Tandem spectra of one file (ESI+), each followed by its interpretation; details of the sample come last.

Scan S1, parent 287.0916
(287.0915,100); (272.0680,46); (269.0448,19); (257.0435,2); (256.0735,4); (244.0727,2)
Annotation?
C16H15O5+; most likely C16H14O5 as [M+H]+. No structure assigned. (p = 0.92). RT = 374 s.
Peak assignments: 272.0680: C15H12O5+• | 287.0915: C16H15O5+ precursor

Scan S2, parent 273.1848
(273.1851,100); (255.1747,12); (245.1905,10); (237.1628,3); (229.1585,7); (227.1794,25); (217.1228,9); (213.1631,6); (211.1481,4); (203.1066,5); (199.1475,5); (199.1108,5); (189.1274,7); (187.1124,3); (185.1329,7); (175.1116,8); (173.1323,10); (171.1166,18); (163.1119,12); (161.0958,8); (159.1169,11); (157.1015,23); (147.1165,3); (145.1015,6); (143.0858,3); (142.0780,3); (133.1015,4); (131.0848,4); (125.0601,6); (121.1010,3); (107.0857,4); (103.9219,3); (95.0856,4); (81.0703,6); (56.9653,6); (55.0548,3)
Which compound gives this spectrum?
The ion is C18H25O2+. (p = 1.00). RT = 380 s.
Peak assignments: 55.0548: C4H7+ | 81.0703: C6H9+ loss of C12H16O2 | 95.0856: C7H11+ loss of C11H14O2 | 107.0857: C8H11+ loss of C10H14O2 | 121.1010: C9H13+ loss of C9H12O2 | 125.0601: C7H9O2+ loss of C11H16 | 131.0848: C10H11+ loss of C8H14O2 | 133.1015: C10H13+ loss of C8H12O2 | 142.0780: C11H10+• | 143.0858: C11H11+ loss of C7H14O2 | 145.1015: C11H13+ loss of C7H12O2 | 147.1165: C11H15+ loss of C7H10O2 | 157.1015: C12H13+ loss of C6H12O2 | 159.1169: C12H15+ loss of C6H10O2 | 161.0958: C11H13O+ loss of C7H12O | 163.1119: C11H15O+ loss of C7H10O | 171.1166: C13H15+ loss of C5H10O2 | 173.1323: C13H17+ loss of C5H8O2 | 175.1116: C12H15O+ loss of C6H10O | 185.1329: C14H17+ loss of C4H8O2 | 187.1124: C13H15O+ loss of C5H10O | 189.1274: C13H17O+ loss of C5H8O | 199.1108: C14H15O+ loss of C4H10O | 199.1475: C15H19+ loss of C3H6O2 | 203.1066: C13H15O2+ loss of C5H10 | 211.1481: C16H19+ loss of C2H6O2 | 213.1631: C16H21+ loss of C2H4O2 | 217.1228: C14H17O2+ loss of C4H8 | 227.1794: C17H23+ loss of CH2O2 | 229.1585: C16H21O+ loss of C2H4O | 237.1628: C18H21+ loss of 2 H2O | 245.1905: C17H25O+ loss of CO | 255.1747: C18H23O+ loss of H2O | 273.1851: C18H25O2+ precursor

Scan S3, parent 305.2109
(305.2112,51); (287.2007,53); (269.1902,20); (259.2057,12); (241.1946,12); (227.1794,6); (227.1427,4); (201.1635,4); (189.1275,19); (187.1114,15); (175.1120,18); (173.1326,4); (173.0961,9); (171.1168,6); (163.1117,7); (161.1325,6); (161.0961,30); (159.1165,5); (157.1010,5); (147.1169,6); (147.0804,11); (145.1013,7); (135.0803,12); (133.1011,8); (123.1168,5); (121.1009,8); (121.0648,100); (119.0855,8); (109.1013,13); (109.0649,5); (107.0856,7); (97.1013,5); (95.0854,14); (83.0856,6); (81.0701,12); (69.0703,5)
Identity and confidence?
The ion is C19H29O3+. (p = 0.99). RT = 381 s.
Peak assignments: 69.0703: C5H9+ | 81.0701: C6H9+ | 83.0856: C6H11+ | 95.0854: C7H11+ | 97.1013: C7H13+ | 107.0856: C8H11+ loss of C11H18O3 | 109.0649: C7H9O+ loss of C12H20O2 | 109.1013: C8H13+ loss of C11H16O3 | 119.0855: C9H11+ loss of C10H18O3 | 121.0648: C8H9O+ loss of C11H20O2 | 121.1009: C9H13+ loss of C10H16O3 | 123.1168: C9H15+ loss of C10H14O3 | 133.1011: C10H13+ loss of C9H16O3 | 135.0803: C9H11O+ loss of C10H18O2 | 145.1013: C11H13+ loss of C8H16O3 | 147.0804: C10H11O+ loss of C9H18O2 | 147.1169: C11H15+ loss of C8H14O3 | 157.1010: C12H13+ loss of C7H16O3 | 159.1165: C12H15+ loss of C7H14O3 | 161.0961: C11H13O+ loss of C8H16O2 | 161.1325: C12H17+ loss of C7H12O3 | 163.1117: C11H15O+ loss of C8H14O2 | 171.1168: C13H15+ loss of C6H14O3 | 173.0961: C12H13O+ loss of C7H16O2 | 173.1326: C13H17+ loss of C6H12O3 | 175.1120: C12H15O+ loss of C7H14O2 | 187.1114: C13H15O+ loss of C6H14O2 | 189.1275: C13H17O+ loss of C6H12O2 | 201.1635: C15H21+ loss of C4H8O3 | 227.1427: C16H19O+ loss of C3H10O2 | 227.1794: C17H23+ loss of C2H6O3 | 241.1946: C18H25+ loss of CH2O2 + H2O | 259.2057: C18H27O+ loss of CH2O2 | 269.1902: C19H25O+ loss of 2 H2O | 287.2007: C19H27O2+ loss of H2O | 305.2112: C19H29O3+ precursor

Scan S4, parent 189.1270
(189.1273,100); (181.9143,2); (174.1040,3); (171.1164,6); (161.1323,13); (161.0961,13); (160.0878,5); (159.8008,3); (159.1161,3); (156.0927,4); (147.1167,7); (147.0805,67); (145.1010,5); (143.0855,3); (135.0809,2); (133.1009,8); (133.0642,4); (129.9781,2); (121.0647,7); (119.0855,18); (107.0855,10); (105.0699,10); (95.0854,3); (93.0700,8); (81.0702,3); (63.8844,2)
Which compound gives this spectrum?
The ion is C13H17O+. (p = 1.00) Possibly an in-source product of S3. RT = 381 s.
Peak assignments: 81.0702: C6H9+ loss of C7H8O | 93.0700: C7H9+ loss of C6H8O | 95.0854: C7H11+ loss of C6H6O | 105.0699: C8H9+ loss of C5H8O | 107.0855: C8H11+ loss of C5H6O | 119.0855: C9H11+ loss of C4H6O | 121.0647: C8H9O+ loss of C5H8 | 133.0642: C9H9O+ loss of C4H8 | 133.1009: C10H13+ loss of C3H4O | 143.0855: C11H11+ loss of C2H6O | 145.1010: C11H13+ loss of C2H4O | 147.0805: C10H11O+ loss of C3H6 | 147.1167: C11H15+ loss of C2H2O | 159.1161: C12H15+ loss of CH2O | 161.0961: C11H13O+ loss of C2H4 | 161.1323: C12H17+ loss of CO | 171.1164: C13H15+ loss of H2O | 189.1273: C13H17O+ precursor

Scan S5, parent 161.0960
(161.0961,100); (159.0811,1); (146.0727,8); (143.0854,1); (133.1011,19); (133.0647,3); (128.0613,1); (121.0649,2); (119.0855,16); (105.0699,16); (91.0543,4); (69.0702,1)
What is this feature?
The ion is C11H13O+. (p = 1.00) Co-elutes with S3, which gives this ion as a fragment: possibly formed in the source. RT = 382 s.
Peak assignments: 69.0702: C5H9+ loss of C6H4O | 91.0543: C7H7+ loss of C4H6O | 105.0699: C8H9+ loss of C3H4O | 119.0855: C9H11+ loss of C2H2O | 121.0649: C8H9O+ loss of C3H4 | 133.0647: C9H9O+ loss of C2H4 | 133.1011: C10H13+ loss of CO | 143.0854: C11H11+ loss of H2O | 146.0727: C10H10O+• | 161.0961: C11H13O+ precursor

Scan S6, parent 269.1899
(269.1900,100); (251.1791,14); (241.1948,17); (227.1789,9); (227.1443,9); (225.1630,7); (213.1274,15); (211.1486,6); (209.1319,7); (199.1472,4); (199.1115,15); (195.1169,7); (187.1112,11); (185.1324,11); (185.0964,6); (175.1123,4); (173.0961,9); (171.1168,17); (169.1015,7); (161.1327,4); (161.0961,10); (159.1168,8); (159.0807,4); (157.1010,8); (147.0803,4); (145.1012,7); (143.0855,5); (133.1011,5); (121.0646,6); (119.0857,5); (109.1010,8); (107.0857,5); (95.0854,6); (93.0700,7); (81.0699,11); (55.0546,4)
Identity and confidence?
The ion is C19H25O+. (p = 1.00) May be an in-source fragment of S3. RT = 383 s.
Peak assignments: 55.0546: C4H7+ | 81.0699: C6H9+ loss of C13H16O | 93.0700: C7H9+ loss of C12H16O | 95.0854: C7H11+ loss of C12H14O | 107.0857: C8H11+ loss of C11H14O | 109.1010: C8H13+ loss of C11H12O | 119.0857: C9H11+ loss of C10H14O | 121.0646: C8H9O+ loss of C11H16 | 133.1011: C10H13+ loss of C9H12O | 143.0855: C11H11+ loss of C8H14O | 145.1012: C11H13+ loss of C8H12O | 147.0803: C10H11O+ loss of C9H14 | 157.1010: C12H13+ loss of C7H12O | 159.0807: C11H11O+ loss of C8H14 | 159.1168: C12H15+ loss of C7H10O | 161.0961: C11H13O+ loss of C8H12 | 161.1327: C12H17+ loss of C7H8O | 169.1015: C13H13+ loss of C6H12O | 171.1168: C13H15+ loss of C6H10O | 173.0961: C12H13O+ loss of C7H12 | 175.1123: C12H15O+ loss of C7H10 | 185.0964: C13H13O+ loss of C6H12 | 185.1324: C14H17+ loss of C5H8O | 187.1112: C13H15O+ loss of C6H10 | 195.1169: C15H15+ loss of C4H10O | 199.1115: C14H15O+ loss of C5H10 | 209.1319: C16H17+ loss of C3H8O | 211.1486: C16H19+ loss of C3H6O | 213.1274: C15H17O+ loss of C4H8 | 225.1630: C17H21+ loss of C2H4O | 227.1789: C17H23+ loss of C2H2O | 241.1948: C18H25+ loss of CO | 251.1791: C19H23+ loss of H2O | 269.1900: C19H25O+ precursor

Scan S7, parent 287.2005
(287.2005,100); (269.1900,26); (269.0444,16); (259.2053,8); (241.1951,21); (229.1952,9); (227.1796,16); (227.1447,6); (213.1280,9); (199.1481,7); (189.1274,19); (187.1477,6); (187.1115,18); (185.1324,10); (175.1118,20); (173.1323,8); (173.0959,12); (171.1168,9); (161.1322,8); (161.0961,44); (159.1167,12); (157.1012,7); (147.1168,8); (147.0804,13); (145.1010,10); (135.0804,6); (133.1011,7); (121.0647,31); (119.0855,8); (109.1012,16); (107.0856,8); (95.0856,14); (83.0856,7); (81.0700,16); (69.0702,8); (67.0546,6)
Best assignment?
The ion is C19H27O2+. (p = 0.99) Possibly an in-source product of S3. RT = 383 s.
Peak assignments: 67.0546: C5H7+ | 69.0702: C5H9+ | 81.0700: C6H9+ | 83.0856: C6H11+ | 95.0856: C7H11+ loss of C12H16O2 | 107.0856: C8H11+ loss of C11H16O2 | 109.1012: C8H13+ loss of C11H14O2 | 119.0855: C9H11+ loss of C10H16O2 | 121.0647: C8H9O+ loss of C11H18O | 133.1011: C10H13+ loss of C9H14O2 | 135.0804: C9H11O+ loss of C10H16O | 145.1010: C11H13+ loss of C8H14O2 | 147.0804: C10H11O+ loss of C9H16O | 147.1168: C11H15+ loss of C8H12O2 | 157.1012: C12H13+ loss of C7H14O2 | 159.1167: C12H15+ loss of C7H12O2 | 161.0961: C11H13O+ loss of C8H14O | 161.1322: C12H17+ loss of C7H10O2 | 171.1168: C13H15+ loss of C6H12O2 | 173.0959: C12H13O+ loss of C7H14O | 173.1323: C13H17+ loss of C6H10O2 | 175.1118: C12H15O+ loss of C7H12O | 185.1324: C14H17+ loss of C5H10O2 | 187.1115: C13H15O+ loss of C6H12O | 187.1477: C14H19+ loss of C5H8O2 | 189.1274: C13H17O+ loss of C6H10O | 199.1481: C15H19+ loss of C4H8O2 | 213.1280: C15H17O+ loss of C4H10O | 227.1796: C17H23+ loss of C2H4O2 | 229.1952: C17H25+ loss of C2H2O2 | 241.1951: C18H25+ loss of CH2O2 | 259.2053: C18H27O+ loss of CO | 269.1900: C19H25O+ loss of H2O | 287.2005: C19H27O2+ precursor

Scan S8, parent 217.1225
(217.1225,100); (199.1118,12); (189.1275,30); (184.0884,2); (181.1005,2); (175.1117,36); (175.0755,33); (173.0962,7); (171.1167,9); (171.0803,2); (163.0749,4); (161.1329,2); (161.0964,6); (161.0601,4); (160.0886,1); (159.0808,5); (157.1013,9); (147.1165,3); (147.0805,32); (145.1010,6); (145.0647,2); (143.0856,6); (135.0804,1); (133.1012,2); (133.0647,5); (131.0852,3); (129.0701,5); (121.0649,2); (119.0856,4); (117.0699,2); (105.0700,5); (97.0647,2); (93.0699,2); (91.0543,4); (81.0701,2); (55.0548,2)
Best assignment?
The ion is C14H17O2+. (p = 1.00). RT = 392 s.
Peak assignments: 55.0548: C4H7+ loss of C10H10O2 | 81.0701: C6H9+ loss of C8H8O2 | 91.0543: C7H7+ loss of C7H10O2 | 93.0699: C7H9+ loss of C7H8O2 | 97.0647: C6H9O+ loss of C8H8O | 105.0700: C8H9+ loss of C6H8O2 | 117.0699: C9H9+ loss of C5H8O2 | 119.0856: C9H11+ loss of C5H6O2 | 121.0649: C8H9O+ loss of C6H8O | 129.0701: C10H9+ loss of C4H8O2 | 131.0852: C10H11+ loss of C4H6O2 | 133.0647: C9H9O+ loss of C5H8O | 133.1012: C10H13+ loss of C4H4O2 | 135.0804: C9H11O+ loss of C5H6O | 143.0856: C11H11+ loss of C3H6O2 | 145.0647: C10H9O+ loss of C4H8O | 145.1010: C11H13+ loss of C3H4O2 | 147.0805: C10H11O+ loss of C4H6O | 147.1165: C11H15+ loss of C3H2O2 | 157.1013: C12H13+ loss of C2H4O2 | 159.0808: C11H11O+ loss of C3H6O | 161.0601: C10H9O2+ loss of C4H8 | 161.0964: C11H13O+ loss of C3H4O | 161.1329: C12H17+ loss of C2O2 | 163.0749: C10H11O2+ loss of C4H6 | 171.0803: C12H11O+ loss of C2H6O | 171.1167: C13H15+ loss of CH2O2 | 173.0962: C12H13O+ loss of C2H4O | 175.0755: C11H11O2+ loss of C3H6 | 175.1117: C12H15O+ loss of C2H2O | 181.1005: C14H13+ loss of 2 H2O | 189.1275: C13H17O+ loss of CO | 199.1118: C14H15O+ loss of H2O | 217.1225: C14H17O2+ precursor

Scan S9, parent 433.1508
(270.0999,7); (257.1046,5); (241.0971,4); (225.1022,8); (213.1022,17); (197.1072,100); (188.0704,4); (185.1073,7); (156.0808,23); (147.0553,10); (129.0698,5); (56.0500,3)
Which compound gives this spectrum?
C23H21N4O5+; most likely C23H20N4O5 as [M+H]+. No structure assigned. Likely class: Carboxylic acids and derivatives. (p = 0.96). RT = 392 s.
Peak assignments: 129.0698: C10H9+ | 147.0553: C8H7N2O+ | 156.0808: C11H10N+ | 185.1073: C12H13N2+ | 197.1072: C13H13N2+ | 213.1022: C13H13N2O+ | 225.1022: C14H13N2O+ | 241.0971: C14H13N2O2+ loss of C9H8N2O3
Possible structures for C23H20N4O5 [M+H]+ (probability): 30% Tryptoquivaline G, CC1(C)C(=O)N2c3ccccc3C3(CC(n4cnc5ccccc5c4=O)C(=O)O3)C2N1O | 70% not listed

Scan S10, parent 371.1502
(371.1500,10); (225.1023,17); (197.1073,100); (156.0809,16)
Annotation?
The ion is C22H19N4O2+. (p = 0.99). RT = 393 s.
Peak assignments: 156.0809: C11H10N+ | 197.1073: C13H13N2+ loss of C9H6N2O2 | 225.1023: C14H13N2O+ loss of C8H6N2O | 371.1500: C22H19N4O2+ precursor

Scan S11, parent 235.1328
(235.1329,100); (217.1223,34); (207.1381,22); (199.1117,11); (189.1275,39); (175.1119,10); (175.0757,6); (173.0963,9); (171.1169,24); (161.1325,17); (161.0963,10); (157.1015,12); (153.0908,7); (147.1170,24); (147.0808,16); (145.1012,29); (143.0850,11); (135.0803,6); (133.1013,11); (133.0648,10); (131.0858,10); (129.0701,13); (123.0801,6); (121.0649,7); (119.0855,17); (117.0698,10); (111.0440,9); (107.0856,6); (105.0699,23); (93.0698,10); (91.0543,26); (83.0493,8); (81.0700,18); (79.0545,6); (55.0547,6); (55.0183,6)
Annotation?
The ion is C14H19O3+. (p = 1.00). RT = 393 s.
Peak assignments: 55.0183: C3H3O+ loss of C11H16O2 | 55.0547: C4H7+ loss of C10H12O3 | 79.0545: C6H7+ loss of C8H12O3 | 81.0700: C6H9+ loss of C8H10O3 | 83.0493: C5H7O+ loss of C9H12O2 | 91.0543: C7H7+ loss of C7H12O3 | 93.0698: C7H9+ loss of C7H10O3 | 105.0699: C8H9+ loss of C6H10O3 | 107.0856: C8H11+ loss of C6H8O3 | 111.0440: C6H7O2+ loss of C8H12O | 117.0698: C9H9+ loss of C5H10O3 | 119.0855: C9H11+ loss of C5H8O3 | 121.0649: C8H9O+ loss of C6H10O2 | 123.0801: C8H11O+ loss of C6H8O2 | 129.0701: C10H9+ loss of C4H10O3 | 131.0858: C10H11+ loss of C4H8O3 | 133.0648: C9H9O+ loss of C5H10O2 | 133.1013: C10H13+ loss of C4H6O3 | 135.0803: C9H11O+ loss of C5H8O2 | 143.0850: C11H11+ loss of C3H8O3 | 145.1012: C11H13+ loss of C3H6O3 | 147.0808: C10H11O+ loss of C4H8O2 | 147.1170: C11H15+ loss of C3H4O3 | 153.0908: C9H13O2+ loss of C5H6O | 157.1015: C12H13+ loss of C2H6O3 | 161.0963: C11H13O+ loss of C3H6O2 | 161.1325: C12H17+ loss of C2H2O3 | 171.1169: C13H15+ loss of CH2O2 + H2O | 173.0963: C12H13O+ loss of C2H6O2 | 175.0757: C11H11O2+ loss of C3H8O | 175.1119: C12H15O+ loss of C2H4O2 | 189.1275: C13H17O+ loss of CH2O2 | 199.1117: C14H15O+ loss of 2 H2O | 207.1381: C13H19O2+ loss of CO | 217.1223: C14H17O2+ loss of H2O | 235.1329: C14H19O3+ precursor

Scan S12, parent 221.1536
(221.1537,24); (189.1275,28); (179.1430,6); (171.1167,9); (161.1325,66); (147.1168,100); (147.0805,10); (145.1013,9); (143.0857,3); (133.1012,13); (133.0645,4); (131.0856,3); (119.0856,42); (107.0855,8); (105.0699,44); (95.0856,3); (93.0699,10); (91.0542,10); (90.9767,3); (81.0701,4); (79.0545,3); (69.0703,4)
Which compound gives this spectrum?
Level 3: related to the [M+H-H2O]+ ion of Methyl dihydrojasmonate, cis-(+)-, CCCCCC1C(=O)CCC1CC(=O)OC, with +C (+12.0000 Da). Ion formula C14H21O2+. RT = 393 s.
Peak assignments: 69.0703: C5H9+ loss of C9H12O2 | 79.0545: C6H7+ loss of C8H14O2 | 81.0701: C6H9+ loss of C8H12O2 | 91.0542: C7H7+ loss of C7H14O2 | 93.0699: C7H9+ loss of C7H12O2 | 95.0856: C7H11+ loss of C7H10O2 | 105.0699: C8H9+ loss of C6H12O2 | 107.0855: C8H11+ loss of C6H10O2 | 119.0856: C9H11+ loss of C5H10O2 | 131.0856: C10H11+ loss of C4H10O2 | 133.0645: C9H9O+ loss of C5H12O | 133.1012: C10H13+ loss of C4H8O2 | 143.0857: C11H11+ loss of C3H10O2 | 145.1013: C11H13+ loss of C3H8O2 | 147.0805: C10H11O+ loss of C4H10O | 147.1168: C11H15+ loss of C3H6O2 | 161.1325: C12H17+ loss of C2H4O2 | 171.1167: C13H15+ loss of CH6O2 | 179.1430: C12H19O+ loss of C2H2O | 189.1275: C13H17O+ loss of CH4O | 221.1537: C14H21O2+ precursor

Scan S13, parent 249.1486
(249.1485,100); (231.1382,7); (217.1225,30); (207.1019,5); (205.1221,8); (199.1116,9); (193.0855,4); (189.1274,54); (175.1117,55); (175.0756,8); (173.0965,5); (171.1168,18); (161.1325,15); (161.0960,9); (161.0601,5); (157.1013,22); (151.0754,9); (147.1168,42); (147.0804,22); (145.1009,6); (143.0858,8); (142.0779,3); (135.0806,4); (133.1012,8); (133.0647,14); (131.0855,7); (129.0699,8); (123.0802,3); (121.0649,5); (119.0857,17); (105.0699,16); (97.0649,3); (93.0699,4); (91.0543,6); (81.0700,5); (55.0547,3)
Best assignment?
The ion is C15H21O3+. (p = 1.00). RT = 395 s.
Peak assignments: 55.0547: C4H7+ loss of C11H14O3 | 81.0700: C6H9+ loss of C9H12O3 | 91.0543: C7H7+ loss of C8H14O3 | 93.0699: C7H9+ loss of C8H12O3 | 97.0649: C6H9O+ loss of C9H12O2 | 105.0699: C8H9+ loss of C7H12O3 | 119.0857: C9H11+ loss of C6H10O3 | 121.0649: C8H9O+ loss of C7H12O2 | 123.0802: C8H11O+ loss of C7H10O2 | 129.0699: C10H9+ loss of C5H12O3 | 131.0855: C10H11+ loss of C5H10O3 | 133.0647: C9H9O+ loss of C6H12O2 | 133.1012: C10H13+ loss of C5H8O3 | 135.0806: C9H11O+ loss of C6H10O2 | 143.0858: C11H11+ loss of C4H10O3 | 145.1009: C11H13+ loss of C4H8O3 | 147.0804: C10H11O+ loss of C5H10O2 | 147.1168: C11H15+ loss of C4H6O3 | 151.0754: C9H11O2+ loss of C6H10O | 157.1013: C12H13+ loss of C3H8O3 | 161.0601: C10H9O2+ loss of C5H12O | 161.0960: C11H13O+ loss of C4H8O2 | 161.1325: C12H17+ loss of C3H4O3 | 171.1168: C13H15+ loss of C2H6O3 | 173.0965: C12H13O+ loss of C3H8O2 | 175.0756: C11H11O2+ loss of C4H10O | 175.1117: C12H15O+ loss of C3H6O2 | 189.1274: C13H17O+ loss of C2H4O2 | 193.0855: C11H13O3+ loss of C4H8 | 199.1116: C14H15O+ loss of CH6O2 | 205.1221: C13H17O2+ loss of C2H4O | 207.1019: C12H15O3+ loss of C3H6 | 217.1225: C14H17O2+ loss of CH4O | 231.1382: C15H19O2+ loss of H2O | 249.1485: C15H21O3+ precursor

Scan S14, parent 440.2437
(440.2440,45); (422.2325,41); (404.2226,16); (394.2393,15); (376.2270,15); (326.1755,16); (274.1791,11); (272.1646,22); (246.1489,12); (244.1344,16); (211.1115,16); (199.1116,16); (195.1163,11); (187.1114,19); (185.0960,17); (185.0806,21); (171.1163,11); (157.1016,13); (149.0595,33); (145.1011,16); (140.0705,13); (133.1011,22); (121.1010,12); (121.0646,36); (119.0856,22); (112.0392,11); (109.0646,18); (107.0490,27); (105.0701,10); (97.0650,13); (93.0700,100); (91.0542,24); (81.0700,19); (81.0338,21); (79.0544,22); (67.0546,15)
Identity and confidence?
The ion is C26H34NO5+. (p = 0.99). RT = 398 s.
Peak assignments: 67.0546: C5H7+ | 79.0544: C6H7+ | 81.0338: C5H5O+ | 81.0700: C6H9+ | 91.0542: C7H7+ | 93.0700: C7H9+ | 97.0650: C6H9O+ | 105.0701: C8H9+ | 107.0490: C7H7O+ | 109.0646: C7H9O+ | 112.0392: C5H6NO2+ | 119.0856: C9H11+ | 121.0646: C8H9O+ | 121.1010: C9H13+ | 133.1011: C10H13+ | 140.0705: C7H10NO2+ | 145.1011: C11H13+ | 149.0595: C9H9O2+ | 157.1016: C12H13+ | 171.1163: C13H15+ | 185.0806: C9H13O4+ | 185.0960: C13H13O+ | 187.1114: C13H15O+ | 195.1163: C15H15+ | 199.1116: C14H15O+ | 211.1115: C15H15O+ | 246.1489: C15H20NO2+ loss of C11H14O3 | 272.1646: C17H22NO2+ loss of C9H12O3 | 326.1755: C20H24NO3+ loss of C6H10O2 | 376.2270: C25H30NO2+ loss of CH2O2 + H2O | 404.2226: C26H30NO3+ loss of 2 H2O | 422.2325: C26H32NO4+ loss of H2O | 440.2440: C26H34NO5+ precursor

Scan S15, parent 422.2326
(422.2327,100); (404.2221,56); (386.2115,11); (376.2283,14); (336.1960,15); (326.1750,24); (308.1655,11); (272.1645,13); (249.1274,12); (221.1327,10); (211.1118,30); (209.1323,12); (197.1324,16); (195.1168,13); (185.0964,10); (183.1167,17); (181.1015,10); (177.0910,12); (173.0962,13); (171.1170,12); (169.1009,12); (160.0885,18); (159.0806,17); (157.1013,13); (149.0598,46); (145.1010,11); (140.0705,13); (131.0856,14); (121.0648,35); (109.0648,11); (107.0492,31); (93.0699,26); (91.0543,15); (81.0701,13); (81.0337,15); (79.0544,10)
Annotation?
The ion is C26H32NO4+. (p = 0.96). RT = 400 s.
Peak assignments: 79.0544: C6H7+ | 81.0337: C5H5O+ | 81.0701: C6H9+ | 91.0543: C7H7+ | 93.0699: C7H9+ | 107.0492: C7H7O+ | 109.0648: C7H9O+ | 121.0648: C8H9O+ | 131.0856: C10H11+ | 140.0705: C7H10NO2+ | 145.1010: C11H13+ | 149.0598: C9H9O2+ | 157.1013: C12H13+ | 159.0806: C11H11O+ | 160.0885: C11H12O+• | 169.1009: C13H13+ | 171.1170: C13H15+ | 173.0962: C12H13O+ | 177.0910: C11H13O2+ | 181.1015: C14H13+ | 183.1167: C14H15+ | 185.0964: C13H13O+ | 195.1168: C15H15+ | 197.1324: C15H17+ | 209.1323: C16H17+ | 211.1118: C15H15O+ | 221.1327: C17H17+ | 249.1274: C18H17O+ loss of C8H15NO3 | 272.1645: C17H22NO2+ loss of C9H10O2 | 308.1655: C20H22NO2+ loss of C6H10O2 | 326.1750: C20H24NO3+ loss of C6H8O | 336.1960: C22H26NO2+ loss of C4H6O2 | 376.2283: C25H30NO2+ loss of CH2O2 | 386.2115: C26H28NO2+ loss of 2 H2O | 404.2221: C26H30NO3+ loss of H2O | 422.2327: C26H32NO4+ precursor

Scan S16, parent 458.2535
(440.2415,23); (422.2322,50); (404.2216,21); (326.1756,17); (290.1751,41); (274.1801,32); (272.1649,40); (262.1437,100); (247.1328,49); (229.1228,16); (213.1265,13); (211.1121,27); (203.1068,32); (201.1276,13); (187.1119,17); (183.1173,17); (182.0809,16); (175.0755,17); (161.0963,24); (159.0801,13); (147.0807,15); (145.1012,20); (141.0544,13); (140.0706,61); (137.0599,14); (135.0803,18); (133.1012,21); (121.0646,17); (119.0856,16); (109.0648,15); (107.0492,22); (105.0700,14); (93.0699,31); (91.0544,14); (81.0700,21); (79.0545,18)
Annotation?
The ion is C26H36NO6+. (p = 0.96). RT = 400 s.
Peak assignments: 79.0545: C6H7+ | 81.0700: C6H9+ | 91.0544: C7H7+ | 93.0699: C7H9+ | 105.0700: C8H9+ | 107.0492: C7H7O+ | 109.0648: C7H9O+ | 119.0856: C9H11+ | 121.0646: C8H9O+ | 133.1012: C10H13+ | 135.0803: C9H11O+ | 137.0599: C8H9O2+ | 140.0706: C7H10NO2+ | 141.0544: C7H9O3+ | 145.1012: C11H13+ | 147.0807: C10H11O+ | 159.0801: C11H11O+ | 161.0963: C11H13O+ | 175.0755: C11H11O2+ | 182.0809: C9H12NO3+ | 183.1173: C14H15+ | 187.1119: C13H15O+ | 201.1276: C14H17O+ | 203.1068: C13H15O2+ | 211.1121: C15H15O+ | 213.1265: C15H17O+ | 229.1228: C15H17O2+ | 247.1328: C15H19O3+ | 262.1437: C15H20NO3+ loss of C11H16O3 | 272.1649: C17H22NO2+ loss of C9H14O4 | 274.1801: C17H24NO2+ loss of C9H12O4 | 290.1751: C17H24NO3+ loss of C9H12O3 | 326.1756: C20H24NO3+ loss of C6H12O3 | 404.2216: C26H30NO3+ loss of 3 H2O | 422.2322: C26H32NO4+ loss of 2 H2O

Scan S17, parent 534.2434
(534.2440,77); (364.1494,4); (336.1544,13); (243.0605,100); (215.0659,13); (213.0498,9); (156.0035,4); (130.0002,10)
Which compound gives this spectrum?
Not annotated. RT = 400 s

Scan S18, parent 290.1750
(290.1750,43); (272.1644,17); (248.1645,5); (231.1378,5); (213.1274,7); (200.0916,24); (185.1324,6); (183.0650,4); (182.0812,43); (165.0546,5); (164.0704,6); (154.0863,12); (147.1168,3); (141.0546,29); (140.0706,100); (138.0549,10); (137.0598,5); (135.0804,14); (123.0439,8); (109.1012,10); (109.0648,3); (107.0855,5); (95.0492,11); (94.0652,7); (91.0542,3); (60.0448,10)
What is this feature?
The ion is C17H24NO3+. (p = 0.98) Possibly an in-source product of S16. RT = 400 s.
Peak assignments: 60.0448: C2H6NO+ | 94.0652: C6H8N+ loss of C11H16O3 | 95.0492: C6H7O+ loss of C11H17NO2 | 107.0855: C8H11+ loss of C9H13NO3 | 109.1012: C8H13+ loss of C9H11NO3 | 123.0439: C7H7O2+ loss of C10H17NO | 135.0804: C9H11O+ loss of C8H13NO2 | 137.0598: C8H9O2+ loss of C9H15NO | 138.0549: C7H8NO2+ loss of C10H16O | 140.0706: C7H10NO2+ loss of C10H14O | 141.0546: C7H9O3+ loss of C10H15N | 154.0863: C8H12NO2+ loss of C9H12O | 164.0704: C9H10NO2+ loss of C8H14O | 165.0546: C9H9O3+ loss of C8H15N | 182.0812: C9H12NO3+ loss of C8H12 | 185.1324: C14H17+ loss of C3H7NO3 | 213.1274: C15H17O+ loss of C2H7NO2 | 231.1378: C15H19O2+ loss of C2H5NO | 248.1645: C15H22NO2+ loss of C2H2O | 272.1644: C17H22NO2+ loss of H2O | 290.1750: C17H24NO3+ precursor

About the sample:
Instrument: Q Exactive
Study design: A library of natural product samples arranged in multi-well plates was profiled by LC-MS/MS in positive mode on a Q Exactive for GNPS spectral library building. No treatment comparison is designed.
Preparation in this study: Natural product library plates analysed by LC-MS/MS, Q Exactive, positive ionisation mode.
Method: Q Exactive, positive mode
Material: natural product library plate
Project: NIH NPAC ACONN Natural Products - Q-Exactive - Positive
Keywords: Natural Products
